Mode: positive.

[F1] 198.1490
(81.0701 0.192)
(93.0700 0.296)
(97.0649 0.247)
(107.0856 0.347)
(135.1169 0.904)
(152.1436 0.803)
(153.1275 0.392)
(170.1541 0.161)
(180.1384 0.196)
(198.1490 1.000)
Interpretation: Composition C11H20NO2+; not identified further. Confidence 1.00. Eluted at 452 s.
Assigned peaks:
m/z 81.0701 C6H9+ loss of C5H11NO2
m/z 93.0700 C7H9+ loss of C4H11NO2
m/z 97.0649 C6H9O+ loss of C5H11NO
m/z 107.0856 C8H11+ loss of C3H9NO2
m/z 135.1169 C10H15+ loss of CH5NO2
m/z 152.1436 C10H18N+ loss of CH2O2
m/z 153.1275 C10H17O+ loss of CH3NO
m/z 170.1541 C10H20NO+ loss of CO
m/z 180.1384 C11H18NO+ loss of H2O
m/z 198.1490 C11H20NO2+ precursor

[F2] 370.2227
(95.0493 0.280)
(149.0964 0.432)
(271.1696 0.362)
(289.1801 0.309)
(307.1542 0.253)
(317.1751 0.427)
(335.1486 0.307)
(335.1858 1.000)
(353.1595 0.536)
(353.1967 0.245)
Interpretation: Likely formula C19H28O6 ([M+NH4]+, ion C19H32NO6+). Confidence 0.94. Eluted at 454 s.
Assigned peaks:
m/z 95.0493 C6H7O+
m/z 149.0964 C10H13O+
m/z 271.1696 C18H23O2+ loss of CH9NO4
m/z 289.1801 C18H25O3+ loss of CH7NO3
m/z 307.1542 C17H23O5+ loss of C2H9NO
m/z 317.1751 C19H25O4+ loss of 2 H2O + NH3
m/z 335.1858 C19H27O5+ loss of H2O + NH3
m/z 353.1967 C19H29O6+ loss of NH3

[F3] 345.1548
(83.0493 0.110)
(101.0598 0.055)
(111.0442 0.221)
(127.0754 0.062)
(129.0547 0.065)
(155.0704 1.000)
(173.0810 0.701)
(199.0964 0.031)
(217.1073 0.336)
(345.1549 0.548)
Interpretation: Composition C16H25O8+; not identified further. Confidence 0.92. Eluted at 456 s.
Assigned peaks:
m/z 83.0493 C5H7O+
m/z 101.0598 C5H9O2+
m/z 111.0442 C6H7O2+
m/z 127.0754 C7H11O2+
m/z 129.0547 C6H9O3+
m/z 155.0704 C8H11O3+ loss of C8H14O5
m/z 173.0810 C8H13O4+ loss of C8H12O4
m/z 217.1073 C10H17O5+ loss of C6H8O3
m/z 345.1549 C16H25O8+ precursor

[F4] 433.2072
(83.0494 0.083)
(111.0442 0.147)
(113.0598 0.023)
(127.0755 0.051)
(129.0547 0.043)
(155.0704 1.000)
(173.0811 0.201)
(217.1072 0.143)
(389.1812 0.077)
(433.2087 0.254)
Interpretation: Composition C20H33O10+; not identified further. Class: Carboxylic acids and derivatives. Confidence 0.94. Eluted at 457 s.
Assigned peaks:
m/z 83.0494 C5H7O+
m/z 111.0442 C6H7O2+
m/z 127.0755 C7H11O2+
m/z 129.0547 C6H9O3+
m/z 155.0704 C8H11O3+
m/z 173.0811 C8H13O4+
m/z 217.1072 C10H17O5+
m/z 389.1812 C18H29O9+ loss of C2H4O
m/z 433.2087 C20H33O10+ precursor

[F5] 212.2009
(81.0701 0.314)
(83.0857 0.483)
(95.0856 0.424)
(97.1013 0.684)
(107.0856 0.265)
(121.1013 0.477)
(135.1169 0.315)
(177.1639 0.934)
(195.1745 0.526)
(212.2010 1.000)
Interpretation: Composition C13H26NO+; not identified further. Confidence 0.99. Eluted at 458 s.
Assigned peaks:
m/z 81.0701 C6H9+ loss of C7H17NO
m/z 83.0857 C6H11+ loss of C7H15NO
m/z 95.0856 C7H11+ loss of C6H15NO
m/z 97.1013 C7H13+ loss of C6H13NO
m/z 107.0856 C8H11+ loss of C5H15NO
m/z 135.1169 C10H15+ loss of C3H11NO
m/z 177.1639 C13H21+ loss of H2O + NH3
m/z 195.1745 C13H23O+ loss of NH3
m/z 212.2010 C13H26NO+ precursor

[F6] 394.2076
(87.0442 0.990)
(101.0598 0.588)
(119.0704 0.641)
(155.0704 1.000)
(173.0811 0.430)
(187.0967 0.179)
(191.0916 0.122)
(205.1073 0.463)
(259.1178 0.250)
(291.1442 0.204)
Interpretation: Likely formula C17H28O9 ([M+NH4]+, ion C17H32NO9+). Class: Carboxylic acids and derivatives. Confidence 1.00. Eluted at 459 s.
Assigned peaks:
m/z 87.0442 C4H7O2+
m/z 101.0598 C5H9O2+
m/z 119.0704 C5H11O3+
m/z 155.0704 C8H11O3+
m/z 173.0811 C8H13O4+
m/z 187.0967 C9H15O4+
m/z 191.0916 C8H15O5+
m/z 205.1073 C9H17O5+ loss of C8H15NO4
m/z 259.1178 C12H19O6+ loss of C5H13NO3
m/z 291.1442 C13H23O7+ loss of C4H9NO2

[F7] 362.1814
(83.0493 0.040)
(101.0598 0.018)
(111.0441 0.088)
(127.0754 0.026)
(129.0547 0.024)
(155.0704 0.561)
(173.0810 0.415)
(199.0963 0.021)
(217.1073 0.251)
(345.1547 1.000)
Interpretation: Likely formula C16H24O8 ([M+NH4]+, ion C16H28NO8+). Class: Carboxylic acids and derivatives. Confidence 0.99. Eluted at 462 s.
Assigned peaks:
m/z 111.0441 C6H7O2+
m/z 155.0704 C8H11O3+
m/z 173.0810 C8H13O4+ loss of C8H15NO4
m/z 217.1073 C10H17O5+ loss of C6H11NO3
m/z 345.1547 C16H25O8+ loss of NH3
Chance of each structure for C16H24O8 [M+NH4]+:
1,4,11,14-tetraoxacycloicosane-5,10,15,20-tetrone, O=C1CCCCC(=O)OCCOC(=O)CCCCC(=O)OCCO1 (0.44)
1,6,11,16-tetraoxacycloicosane-2,5,12,15-tetrone, O=C1CCC(=O)OCCCCOC(=O)CCC(=O)OCCCCO1 (0.03)
something else (0.53)

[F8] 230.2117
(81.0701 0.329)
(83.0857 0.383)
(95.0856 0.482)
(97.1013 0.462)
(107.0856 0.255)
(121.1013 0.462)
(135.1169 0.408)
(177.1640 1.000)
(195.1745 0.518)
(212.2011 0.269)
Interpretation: Composition C13H28NO2+; not identified further. Class: Fatty Acyls. Confidence 0.99. Eluted at 463 s.
Assigned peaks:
m/z 81.0701 C6H9+ loss of C7H19NO2
m/z 83.0857 C6H11+ loss of C7H17NO2
m/z 95.0856 C7H11+ loss of C6H17NO2
m/z 97.1013 C7H13+ loss of C6H15NO2
m/z 107.0856 C8H11+ loss of C5H17NO2
m/z 121.1013 C9H13+ loss of C4H15NO2
m/z 135.1169 C10H15+ loss of C3H13NO2
m/z 177.1640 C13H21+ loss of 2 H2O + NH3
m/z 195.1745 C13H23O+ loss of H2O + NH3
m/z 212.2011 C13H26NO+ loss of H2O

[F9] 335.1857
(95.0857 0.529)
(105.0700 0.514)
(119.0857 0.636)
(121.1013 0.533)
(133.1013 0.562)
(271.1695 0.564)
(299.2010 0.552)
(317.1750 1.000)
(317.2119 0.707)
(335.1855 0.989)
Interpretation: Composition C19H27O5+; not identified further. Confidence 1.00. Eluted at 465 s.
Assigned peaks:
m/z 95.0857 C7H11+
m/z 105.0700 C8H9+
m/z 119.0857 C9H11+
m/z 121.1013 C9H13+
m/z 133.1013 C10H13+
m/z 271.1695 C18H23O2+ loss of CH2O2 + H2O
m/z 317.1750 C19H25O4+ loss of H2O
m/z 335.1855 C19H27O5+ precursor

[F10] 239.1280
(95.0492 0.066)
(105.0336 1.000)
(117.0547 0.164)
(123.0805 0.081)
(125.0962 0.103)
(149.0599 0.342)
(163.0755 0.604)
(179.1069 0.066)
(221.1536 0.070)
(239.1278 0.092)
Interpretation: Likely formula C13H18O4 ([M+H]+, ion C13H19O4+). Class: Benzene and substituted derivatives. Confidence 0.99. Eluted at 466 s.
Assigned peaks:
m/z 95.0492 C6H7O+ loss of C7H12O3
m/z 105.0336 C7H5O+ loss of C6H14O3
m/z 117.0547 C5H9O3+ loss of C8H10O
m/z 123.0805 C8H11O+ loss of C5H8O3
m/z 125.0962 C8H13O+ loss of C5H6O3
m/z 149.0599 C9H9O2+ loss of C4H10O2
m/z 163.0755 C10H11O2+ loss of C3H8O2
m/z 179.1069 C11H15O2+ loss of C2H4O2
m/z 239.1278 C13H19O4+ precursor

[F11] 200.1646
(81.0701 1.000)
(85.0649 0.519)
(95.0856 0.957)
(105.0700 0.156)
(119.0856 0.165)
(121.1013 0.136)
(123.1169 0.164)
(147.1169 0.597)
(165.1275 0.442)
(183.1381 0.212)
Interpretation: Composition C11H22NO2+; not identified further. Confidence 0.96. Eluted at 466 s.
Assigned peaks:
m/z 81.0701 C6H9+ loss of C5H13NO2
m/z 85.0649 C5H9O+ loss of C6H13NO
m/z 95.0856 C7H11+ loss of C4H11NO2
m/z 105.0700 C8H9+ loss of C3H13NO2
m/z 119.0856 C9H11+ loss of C2H11NO2
m/z 121.1013 C9H13+ loss of C2H9NO2
m/z 123.1169 C9H15+ loss of C2H7NO2
m/z 147.1169 C11H15+ loss of 2 H2O + NH3
m/z 165.1275 C11H17O+ loss of H2O + NH3
m/z 183.1381 C11H19O2+ loss of NH3

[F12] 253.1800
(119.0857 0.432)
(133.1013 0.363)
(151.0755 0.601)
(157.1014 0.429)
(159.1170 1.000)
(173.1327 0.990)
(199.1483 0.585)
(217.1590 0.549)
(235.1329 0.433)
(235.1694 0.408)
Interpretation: Likely formula C15H24O3 ([M+H]+, ion C15H25O3+). Confidence 0.84. Eluted at 467 s.
Assigned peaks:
m/z 119.0857 C9H11+ loss of C6H14O3
m/z 133.1013 C10H13+ loss of C5H12O3
m/z 151.0755 C9H11O2+ loss of C6H14O
m/z 157.1014 C12H13+ loss of C3H12O3
m/z 159.1170 C12H15+ loss of C3H10O3
m/z 173.1327 C13H17+ loss of C2H8O3
m/z 199.1483 C15H19+ loss of 3 H2O
m/z 217.1590 C15H21O+ loss of 2 H2O
m/z 235.1694 C15H23O2+ loss of H2O

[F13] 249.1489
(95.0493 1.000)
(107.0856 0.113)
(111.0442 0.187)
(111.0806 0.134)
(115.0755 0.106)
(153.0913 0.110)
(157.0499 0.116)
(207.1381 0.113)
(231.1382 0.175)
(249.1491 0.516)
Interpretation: Composition C15H21O3+; not identified further. Confidence 1.00. Eluted at 469 s.
Assigned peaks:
m/z 95.0493 C6H7O+ loss of C9H14O2
m/z 107.0856 C8H11+ loss of C7H10O3
m/z 111.0442 C6H7O2+ loss of C9H14O
m/z 111.0806 C7H11O+ loss of C8H10O2
m/z 115.0755 C6H11O2+ loss of C9H10O
m/z 153.0913 C9H13O2+ loss of C6H8O
m/z 207.1381 C13H19O2+ loss of C2H2O
m/z 231.1382 C15H19O2+ loss of H2O
m/z 249.1491 C15H21O3+ precursor

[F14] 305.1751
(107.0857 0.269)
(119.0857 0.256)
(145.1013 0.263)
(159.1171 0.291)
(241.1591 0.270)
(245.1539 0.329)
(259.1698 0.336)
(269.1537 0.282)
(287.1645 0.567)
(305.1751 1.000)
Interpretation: Composition C18H25O4+; not identified further. Confidence 1.00. Eluted at 471 s.
Assigned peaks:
m/z 107.0857 C8H11+ loss of C10H14O4
m/z 119.0857 C9H11+ loss of C9H14O4
m/z 145.1013 C11H13+ loss of C7H12O4
m/z 159.1171 C12H15+ loss of C6H10O4
m/z 241.1591 C17H21O+ loss of CH2O2 + H2O
m/z 245.1539 C16H21O2+ loss of C2H4O2
m/z 259.1698 C17H23O2+ loss of CH2O2
m/z 269.1537 C18H21O2+ loss of 2 H2O
m/z 287.1645 C18H23O3+ loss of H2O
m/z 305.1751 C18H25O4+ precursor

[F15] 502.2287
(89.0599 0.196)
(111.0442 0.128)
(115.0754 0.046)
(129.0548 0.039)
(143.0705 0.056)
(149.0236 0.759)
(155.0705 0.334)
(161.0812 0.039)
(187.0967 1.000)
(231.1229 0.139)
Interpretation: Likely formula C23H32O11 ([M+NH4]+, ion C23H36NO11+). Confidence 0.88. Eluted at 471 s.
Assigned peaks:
m/z 89.0599 C4H9O2+
m/z 111.0442 C6H7O2+
m/z 115.0754 C6H11O2+
m/z 143.0705 C7H11O3+
m/z 149.0236 C8H5O3+
m/z 155.0705 C8H11O3+
m/z 187.0967 C9H15O4+
m/z 231.1229 C11H19O5+

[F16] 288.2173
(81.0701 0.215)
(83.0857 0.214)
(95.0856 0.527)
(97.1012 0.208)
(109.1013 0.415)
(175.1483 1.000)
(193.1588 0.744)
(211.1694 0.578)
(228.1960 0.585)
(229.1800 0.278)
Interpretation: Composition C15H30NO4+; not identified further. Confidence 1.00. Eluted at 471 s.
Assigned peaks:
m/z 81.0701 C6H9+
m/z 83.0857 C6H11+
m/z 95.0856 C7H11+ loss of C8H19NO4
m/z 97.1012 C7H13+ loss of C8H17NO4
m/z 109.1013 C8H13+ loss of C7H17NO4
m/z 175.1483 C13H19+ loss of C2H11NO4
m/z 193.1588 C13H21O+ loss of C2H9NO3
m/z 211.1694 C13H23O2+ loss of C2H7NO2
m/z 228.1960 C13H26NO2+ loss of C2H4O2
m/z 229.1800 C13H25O3+ loss of C2H5NO

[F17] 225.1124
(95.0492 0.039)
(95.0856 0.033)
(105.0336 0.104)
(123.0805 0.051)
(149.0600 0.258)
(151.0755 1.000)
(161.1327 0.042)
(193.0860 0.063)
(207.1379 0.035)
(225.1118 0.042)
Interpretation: Likely formula C12H16O4 ([M+H]+, ion C12H17O4+). Confidence 0.95. Eluted at 472 s.
Assigned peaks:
m/z 105.0336 C7H5O+ loss of C5H12O3
m/z 123.0805 C8H11O+ loss of C4H6O3
m/z 149.0600 C9H9O2+ loss of C3H8O2
m/z 151.0755 C9H11O2+ loss of C3H6O2
m/z 193.0860 C11H13O3+ loss of CH4O
m/z 225.1118 C12H17O4+ precursor

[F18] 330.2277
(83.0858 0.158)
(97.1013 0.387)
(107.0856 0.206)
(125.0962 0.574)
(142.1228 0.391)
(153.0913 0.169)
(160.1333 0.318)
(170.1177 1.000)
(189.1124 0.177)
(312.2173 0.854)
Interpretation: Composition C17H32NO5+; not identified further. Confidence 1.00. Eluted at 474 s.
Assigned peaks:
m/z 83.0858 C6H11+
m/z 97.1013 C7H13+
m/z 107.0856 C8H11+
m/z 125.0962 C8H13O+
m/z 142.1228 C8H16NO+ loss of C9H16O4
m/z 153.0913 C9H13O2+ loss of C8H19NO3
m/z 160.1333 C8H18NO2+ loss of C9H14O3
m/z 170.1177 C9H16NO2+ loss of C8H16O3
m/z 189.1124 C9H17O4+ loss of C8H15NO
m/z 312.2173 C17H30NO4+ loss of H2O

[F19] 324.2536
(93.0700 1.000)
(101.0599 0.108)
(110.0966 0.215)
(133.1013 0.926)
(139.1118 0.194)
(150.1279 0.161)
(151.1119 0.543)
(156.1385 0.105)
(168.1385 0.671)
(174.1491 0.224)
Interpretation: Composition C19H34NO3+; not identified further. Confidence 1.00. Eluted at 474 s.
Assigned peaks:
m/z 93.0700 C7H9+
m/z 101.0599 C5H9O2+
m/z 110.0966 C7H12N+
m/z 133.1013 C10H13+ loss of C9H21NO3
m/z 139.1118 C9H15O+ loss of C10H19NO2
m/z 150.1279 C10H16N+ loss of C9H18O3
m/z 151.1119 C10H15O+ loss of C9H19NO2
m/z 156.1385 C9H18NO+ loss of C10H16O2
m/z 168.1385 C10H18NO+ loss of C9H16O2
m/z 174.1491 C9H20NO2+ loss of C10H14O

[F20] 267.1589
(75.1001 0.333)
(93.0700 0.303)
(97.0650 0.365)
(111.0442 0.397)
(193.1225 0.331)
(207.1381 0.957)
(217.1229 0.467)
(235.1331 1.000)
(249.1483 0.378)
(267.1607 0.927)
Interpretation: Composition C15H23O4+; not identified further. Confidence 1.00. Eluted at 475 s.
Assigned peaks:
m/z 93.0700 C7H9+ loss of C8H14O4
m/z 97.0650 C6H9O+ loss of C9H14O3
m/z 111.0442 C6H7O2+ loss of C9H16O2
m/z 193.1225 C12H17O2+ loss of C3H6O2
m/z 207.1381 C13H19O2+ loss of C2H4O2
m/z 217.1229 C14H17O2+ loss of CH6O2
m/z 235.1331 C14H19O3+ loss of CH4O
m/z 249.1483 C15H21O3+ loss of H2O
m/z 267.1607 C15H23O4+ precursor

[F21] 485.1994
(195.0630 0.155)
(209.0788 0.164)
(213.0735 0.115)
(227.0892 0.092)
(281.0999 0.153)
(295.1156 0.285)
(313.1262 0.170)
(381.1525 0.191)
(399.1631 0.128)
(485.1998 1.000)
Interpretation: Likely formula C21H34O11 ([M+Na]+, ion C21H34NaO11+). Class: Carboxylic acids and derivatives. Confidence 0.98. Eluted at 478 s.
Assigned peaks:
m/z 195.0630 C8H12NaO4+
m/z 209.0788 C9H14NaO4+
m/z 213.0735 C8H14NaO5+
m/z 227.0892 C9H16NaO5+
m/z 281.0999 C12H18NaO6+
m/z 295.1156 C13H20NaO6+ loss of C8H14O5
m/z 313.1262 C13H22NaO7+ loss of C8H12O4
m/z 381.1525 C17H26NaO8+ loss of C4H8O3
m/z 399.1631 C17H28NaO9+ loss of C4H6O2
m/z 485.1998 C21H34NaO11+ precursor
Chance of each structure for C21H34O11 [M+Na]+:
COC(=O)CC(C)OC(=O)CC(C)OC(=O)CC(C)OC(=O)CC(C)OC(=O)CC(C)O (in silico) (0.20)
something else (0.80)

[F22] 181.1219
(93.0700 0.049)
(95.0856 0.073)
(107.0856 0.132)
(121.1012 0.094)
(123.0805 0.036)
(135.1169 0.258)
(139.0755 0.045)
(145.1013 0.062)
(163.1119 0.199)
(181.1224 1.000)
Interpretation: Neutral formula C11H16O2 ([M+H]+); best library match Dihydroactinidiolide, SMILES CC1(C)CCCC2(C)OC(=O)C=C12. (Organoheterocyclic compounds / Benzofurans). Eluted at 478 s.
Assigned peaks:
m/z 93.0700 C7H9+ loss of C4H8O2
m/z 95.0856 C7H11+ loss of C4H6O2
m/z 107.0856 C8H11+ loss of C3H6O2
m/z 121.1012 C9H13+ loss of C2H4O2
m/z 123.0805 C8H11O+ loss of C3H6O
m/z 135.1169 C10H15+ loss of CH2O2
m/z 139.0755 C8H11O2+ loss of C3H6
m/z 145.1013 C11H13+ loss of 2 H2O
m/z 163.1119 C11H15O+ loss of H2O
m/z 181.1224 C11H17O2+ precursor

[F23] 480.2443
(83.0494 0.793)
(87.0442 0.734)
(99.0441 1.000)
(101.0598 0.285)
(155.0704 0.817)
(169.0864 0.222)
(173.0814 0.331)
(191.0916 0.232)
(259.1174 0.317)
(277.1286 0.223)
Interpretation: Likely formula C21H34O11 ([M+NH4]+, ion C21H38NO11+). Confidence 0.99. Eluted at 482 s.
Assigned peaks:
m/z 83.0494 C5H7O+
m/z 87.0442 C4H7O2+
m/z 99.0441 C5H7O2+
m/z 101.0598 C5H9O2+
m/z 155.0704 C8H11O3+
m/z 169.0864 C9H13O3+
m/z 173.0814 C8H13O4+
m/z 191.0916 C8H15O5+
m/z 259.1174 C12H19O6+
m/z 277.1286 C12H21O7+

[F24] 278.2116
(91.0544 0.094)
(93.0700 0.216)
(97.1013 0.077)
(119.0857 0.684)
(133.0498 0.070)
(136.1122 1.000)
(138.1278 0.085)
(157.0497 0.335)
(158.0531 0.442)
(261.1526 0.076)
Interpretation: Composition C17H28NO2+; not identified further. Confidence 0.97. Eluted at 482 s.
Assigned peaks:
m/z 91.0544 C7H7+ loss of C10H21NO2
m/z 93.0700 C7H9+ loss of C10H19NO2
m/z 97.1013 C7H13+ loss of C10H15NO2
m/z 119.0857 C9H11+ loss of C8H17NO2
m/z 136.1122 C9H14N+ loss of C8H14O2
m/z 138.1278 C9H16N+ loss of C8H12O2
Chance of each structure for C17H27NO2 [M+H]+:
Stenine, CCC1C2CCCCN3CCC(C4C(C)C(=O)OC14)C23 (0.29)
something else (0.71)

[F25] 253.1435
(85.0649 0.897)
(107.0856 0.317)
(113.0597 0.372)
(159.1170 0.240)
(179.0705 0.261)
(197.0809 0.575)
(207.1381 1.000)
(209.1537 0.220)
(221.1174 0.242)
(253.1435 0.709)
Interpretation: Likely formula C14H20O4 ([M+H]+, ion C14H21O4+). Confidence 0.92. Eluted at 483 s.
Assigned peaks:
m/z 85.0649 C5H9O+ loss of C9H12O3
m/z 107.0856 C8H11+ loss of C6H10O4
m/z 113.0597 C6H9O2+ loss of C8H12O2
m/z 159.1170 C12H15+ loss of C2H6O4
m/z 179.0705 C10H11O3+ loss of C4H10O
m/z 197.0809 C10H13O4+ loss of C4H8
m/z 207.1381 C13H19O2+ loss of CH2O2
m/z 209.1537 C13H21O2+ loss of CO2
m/z 221.1174 C13H17O3+ loss of CH4O
m/z 253.1435 C14H21O4+ precursor

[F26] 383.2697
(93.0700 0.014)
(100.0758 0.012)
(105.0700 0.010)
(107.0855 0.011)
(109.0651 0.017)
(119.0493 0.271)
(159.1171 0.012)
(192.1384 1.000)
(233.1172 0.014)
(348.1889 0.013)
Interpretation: Composition C24H35N2O2+; not identified further. Class: Benzene and substituted derivatives. Confidence 0.99. Eluted at 484 s.
Assigned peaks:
m/z 119.0493 C8H7O+
m/z 192.1384 C12H18NO+ loss of C12H17NO

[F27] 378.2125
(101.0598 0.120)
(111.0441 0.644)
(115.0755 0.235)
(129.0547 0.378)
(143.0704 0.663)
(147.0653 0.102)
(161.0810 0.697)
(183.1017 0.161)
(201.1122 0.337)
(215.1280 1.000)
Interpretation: Likely formula C17H28O8 ([M+NH4]+, ion C17H32NO8+). Class: Carboxylic acids and derivatives. Confidence 1.00. Eluted at 485 s.
Assigned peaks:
m/z 101.0598 C5H9O2+
m/z 111.0441 C6H7O2+
m/z 115.0755 C6H11O2+
m/z 129.0547 C6H9O3+
m/z 143.0704 C7H11O3+
m/z 147.0653 C6H11O4+
m/z 161.0810 C7H13O4+
m/z 183.1017 C10H15O3+ loss of C7H17NO5
m/z 201.1122 C10H17O4+ loss of C7H15NO4
m/z 215.1280 C11H19O4+ loss of C6H13NO4
Chance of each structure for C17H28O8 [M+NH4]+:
COC(=O)CCCCC(=O)OCCCCOC(=O)CCCCC(=O)O (in silico) (0.07)
O=C(O)CCCCCC(=O)OCCCCOC(=O)CCCCC(=O)O (in silico) (0.04)
something else (0.89)

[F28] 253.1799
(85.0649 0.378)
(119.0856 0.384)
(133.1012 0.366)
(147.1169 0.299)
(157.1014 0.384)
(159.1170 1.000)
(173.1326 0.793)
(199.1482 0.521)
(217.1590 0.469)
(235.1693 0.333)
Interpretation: Likely formula C15H24O3 ([M+H]+, ion C15H25O3+). Confidence 0.84. Eluted at 488 s.
Assigned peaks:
m/z 85.0649 C5H9O+ loss of C10H16O2
m/z 119.0856 C9H11+ loss of C6H14O3
m/z 133.1012 C10H13+ loss of C5H12O3
m/z 147.1169 C11H15+ loss of C4H10O3
m/z 157.1014 C12H13+ loss of C3H12O3
m/z 159.1170 C12H15+ loss of C3H10O3
m/z 173.1326 C13H17+ loss of C2H8O3
m/z 199.1482 C15H19+ loss of 3 H2O
m/z 217.1590 C15H21O+ loss of 2 H2O
m/z 235.1693 C15H23O2+ loss of H2O

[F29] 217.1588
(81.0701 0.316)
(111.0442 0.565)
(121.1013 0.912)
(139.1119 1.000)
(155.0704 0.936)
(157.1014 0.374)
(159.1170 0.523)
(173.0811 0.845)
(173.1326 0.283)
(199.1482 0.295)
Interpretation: Composition C15H21O+; not identified further. Confidence 0.99. Eluted at 488 s.
Assigned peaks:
m/z 81.0701 C6H9+ loss of C9H12O
m/z 121.1013 C9H13+ loss of C6H8O
m/z 139.1119 C9H15O+ loss of C6H6
m/z 157.1014 C12H13+ loss of C3H8O
m/z 159.1170 C12H15+ loss of C3H6O
m/z 173.1326 C13H17+ loss of C2H4O
m/z 199.1482 C15H19+ loss of H2O

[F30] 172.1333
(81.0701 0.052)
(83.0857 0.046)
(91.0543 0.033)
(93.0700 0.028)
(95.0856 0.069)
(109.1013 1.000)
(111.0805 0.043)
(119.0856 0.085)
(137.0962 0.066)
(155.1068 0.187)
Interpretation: Composition C9H18NO2+; not identified further. Confidence 1.00. Eluted at 489 s.
Assigned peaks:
m/z 81.0701 C6H9+ loss of C3H9NO2
m/z 83.0857 C6H11+ loss of C3H7NO2
m/z 95.0856 C7H11+ loss of C2H7NO2
m/z 109.1013 C8H13+ loss of CH5NO2
m/z 111.0805 C7H11O+ loss of C2H7NO
m/z 119.0856 C9H11+ loss of 2 H2O + NH3
m/z 137.0962 C9H13O+ loss of H2O + NH3
m/z 155.1068 C9H15O2+ loss of NH3

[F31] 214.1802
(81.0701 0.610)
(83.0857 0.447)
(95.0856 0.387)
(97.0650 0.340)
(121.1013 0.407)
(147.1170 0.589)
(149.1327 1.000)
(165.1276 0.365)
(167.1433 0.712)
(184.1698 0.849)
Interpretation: Composition C12H24NO2+; not identified further. Confidence 0.99. Eluted at 490 s.
Assigned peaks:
m/z 81.0701 C6H9+ loss of C6H15NO2
m/z 83.0857 C6H11+ loss of C6H13NO2
m/z 95.0856 C7H11+ loss of C5H13NO2
m/z 97.0650 C6H9O+ loss of C6H15NO
m/z 121.1013 C9H13+ loss of C3H11NO2
m/z 147.1170 C11H15+ loss of CH9NO2
m/z 149.1327 C11H17+ loss of CH7NO2
m/z 165.1276 C11H17O+ loss of CH7NO
m/z 167.1433 C11H19O+ loss of CH5NO
m/z 184.1698 C11H22NO+ loss of CH2O

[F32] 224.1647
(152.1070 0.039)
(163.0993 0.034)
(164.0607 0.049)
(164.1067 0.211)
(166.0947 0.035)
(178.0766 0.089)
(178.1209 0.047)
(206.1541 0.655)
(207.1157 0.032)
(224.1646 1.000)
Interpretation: Composition C13H22NO2+; not identified further. Confidence 1.00. Eluted at 491 s.
Assigned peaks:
m/z 152.1070 C9H14NO+ loss of C4H8O
m/z 164.1067 C10H14NO+ loss of C3H8O
m/z 206.1541 C13H20NO+ loss of H2O
m/z 224.1646 C13H22NO2+ precursor

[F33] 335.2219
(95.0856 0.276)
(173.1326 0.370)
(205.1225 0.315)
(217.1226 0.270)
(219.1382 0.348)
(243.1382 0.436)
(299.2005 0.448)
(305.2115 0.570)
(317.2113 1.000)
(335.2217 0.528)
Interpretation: Composition C20H31O4+; not identified further. Confidence 1.00. Eluted at 491 s.
Assigned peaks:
m/z 95.0856 C7H11+
m/z 173.1326 C13H17+ loss of C7H14O4
m/z 205.1225 C13H17O2+ loss of C7H14O2
m/z 217.1226 C14H17O2+ loss of C6H14O2
m/z 219.1382 C14H19O2+ loss of C6H12O2
m/z 299.2005 C20H27O2+ loss of 2 H2O
m/z 305.2115 C19H29O3+ loss of CH2O
m/z 317.2113 C20H29O3+ loss of H2O
m/z 335.2217 C20H31O4+ precursor

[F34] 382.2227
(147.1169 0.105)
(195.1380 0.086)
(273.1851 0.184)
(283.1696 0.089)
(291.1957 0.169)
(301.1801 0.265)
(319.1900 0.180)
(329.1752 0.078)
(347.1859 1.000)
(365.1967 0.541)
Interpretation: Likely formula C20H28O6 ([M+NH4]+, ion C20H32NO6+). Confidence 0.99. Eluted at 491 s.
Assigned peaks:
m/z 147.1169 C11H15+
m/z 195.1380 C12H19O2+ loss of C8H13NO4
m/z 273.1851 C18H25O2+ loss of C2H7NO4
m/z 283.1696 C19H23O2+ loss of CH9NO4
m/z 291.1957 C18H27O3+ loss of C2H5NO3
m/z 301.1801 C19H25O3+ loss of CH7NO3
m/z 319.1900 C19H27O4+ loss of CH5NO2
m/z 329.1752 C20H25O4+ loss of 2 H2O + NH3
m/z 347.1859 C20H27O5+ loss of H2O + NH3
m/z 365.1967 C20H29O6+ loss of NH3

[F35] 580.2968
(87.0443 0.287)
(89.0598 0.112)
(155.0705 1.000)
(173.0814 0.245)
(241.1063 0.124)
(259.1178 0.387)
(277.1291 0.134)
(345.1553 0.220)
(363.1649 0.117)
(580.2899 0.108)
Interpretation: Likely formula C26H42O13 ([M+NH4]+, ion C26H46NO13+). Class: Carboxylic acids and derivatives. Confidence 0.99. Eluted at 493 s.
Assigned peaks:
m/z 87.0443 C4H7O2+
m/z 89.0598 C4H9O2+
m/z 155.0705 C8H11O3+
m/z 173.0814 C8H13O4+
m/z 259.1178 C12H19O6+
m/z 277.1291 C12H21O7+
m/z 345.1553 C16H25O8+
m/z 363.1649 C16H27O9+
Chance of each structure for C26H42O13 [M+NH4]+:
CCOC(=O)CC(C)OC(=O)CC(C)OC(=O)CC(C)OC(=O)CC(C)OC(=O)CC(C)OC(=O)CC(C)O (in silico) (0.13)
something else (0.87)

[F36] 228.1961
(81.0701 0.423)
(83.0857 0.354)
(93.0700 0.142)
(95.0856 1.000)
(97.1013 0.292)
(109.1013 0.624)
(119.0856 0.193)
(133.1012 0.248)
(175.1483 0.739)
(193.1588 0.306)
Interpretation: Composition C13H26NO2+; not identified further. Class: Fatty Acyls. Confidence 1.00. Eluted at 495 s.
Assigned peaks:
m/z 81.0701 C6H9+ loss of C7H17NO2
m/z 83.0857 C6H11+ loss of C7H15NO2
m/z 93.0700 C7H9+ loss of C6H17NO2
m/z 95.0856 C7H11+ loss of C6H15NO2
m/z 97.1013 C7H13+ loss of C6H13NO2
m/z 109.1013 C8H13+ loss of C5H13NO2
m/z 119.0856 C9H11+ loss of C4H15NO2
m/z 133.1012 C10H13+ loss of C3H13NO2
m/z 175.1483 C13H19+ loss of 2 H2O + NH3
m/z 193.1588 C13H21O+ loss of H2O + NH3

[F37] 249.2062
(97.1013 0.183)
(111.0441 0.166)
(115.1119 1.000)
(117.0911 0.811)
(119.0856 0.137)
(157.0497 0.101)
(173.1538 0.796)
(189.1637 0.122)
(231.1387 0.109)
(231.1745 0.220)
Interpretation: Likely formula C13H28O4 ([M+H]+, ion C13H29O4+). Class: Organooxygen compounds. Confidence 0.96. Eluted at 496 s.
Assigned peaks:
m/z 97.1013 C7H13+ loss of C6H16O4
m/z 115.1119 C7H15O+ loss of C6H14O3
m/z 117.0911 C6H13O2+ loss of C7H16O2
m/z 119.0856 C9H11+ loss of C4H18O4
m/z 173.1538 C10H21O2+ loss of C3H8O2

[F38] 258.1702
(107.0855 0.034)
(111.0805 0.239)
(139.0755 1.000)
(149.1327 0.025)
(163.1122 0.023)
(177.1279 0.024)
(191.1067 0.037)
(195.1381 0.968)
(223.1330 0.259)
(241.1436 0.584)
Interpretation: Composition C13H24NO4+; not identified further. Confidence 1.00. Eluted at 497 s.
Assigned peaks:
m/z 111.0805 C7H11O+ loss of C6H13NO3
m/z 139.0755 C8H11O2+ loss of C5H13NO2
m/z 195.1381 C12H19O2+ loss of CH5NO2
m/z 223.1330 C13H19O3+ loss of H2O + NH3
m/z 241.1436 C13H21O4+ loss of NH3

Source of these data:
Source given for the study: environmental samples
Mass spectrometer: Q Exactive
Study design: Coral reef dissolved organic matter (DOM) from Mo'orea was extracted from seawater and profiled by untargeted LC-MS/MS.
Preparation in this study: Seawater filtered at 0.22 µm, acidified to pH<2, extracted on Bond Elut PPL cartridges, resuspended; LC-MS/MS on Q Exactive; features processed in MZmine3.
Setting: coral reef, Mo'orea
Material: seawater DOM (PPL extract)
Method: Q Exactive LC-MS/MS, PPL extract
Data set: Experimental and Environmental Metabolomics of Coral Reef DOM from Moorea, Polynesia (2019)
